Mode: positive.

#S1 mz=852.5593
>70%: [575.501 [C37H67O4+]]
10-30%: [835.530 [C43H80O13P+ (NH3 lost)],852.557 [precursor]]
Result: Ion C43H83NO13P+, likely [M+NH4]+ of C43H79O13P; structure open. Likely class: Glycerophospholipids. (p = 0.97). Observed at 5.2 min.

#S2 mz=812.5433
>70%: [623.500]
10-30%: [812.535 [precursor]]
<10%: [184.073,339.288 [C21H39O3+],627.526,795.427,795.509,795.536]
Result: Level 3: PG 38:6 | C44H75O10P | [M+NH4]+. Observed at 5.2 min.

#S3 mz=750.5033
>70%: [750.503 [precursor]]
10-30%: [567.436,691.428 [C37H65NaO8P+ (C3H9N lost)]]
<10%: [146.980,545.454,550.495,565.512,733.526,748.115]
Result: Ion C40H74NNaO8P+, likely [M+Na]+ of C40H74NO8P; structure open. Likely class: Glycerophospholipids. (p = 0.97). Observed at 5.3 min.

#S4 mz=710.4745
>70%: [710.473 [precursor]]
30-70%: [569.453]
<10%: [88.113 [C5H14N+],283.225 [C17H31O3+],513.399]
Result: PE 34:5, C39H68NO8P, [M+H]+; phosphatidylethanolamine by its class-specific fragments. Observed at 5.2 min.

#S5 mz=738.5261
>70%: [549.487 [C35H65O4+ (C3H12NO6P lost)]]
10-30%: [721.501 [C38H74O10P+ (NH3 lost)],738.519 [precursor]]
Result: Ion C38H77NO10P+, likely [M+NH4]+ of C38H73O10P; structure open. Likely class: Glycerophospholipids. (p = 0.94). Observed at 5.3 min.

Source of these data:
Run type: pooled QC
Method: QTOF positive mode
Dataset: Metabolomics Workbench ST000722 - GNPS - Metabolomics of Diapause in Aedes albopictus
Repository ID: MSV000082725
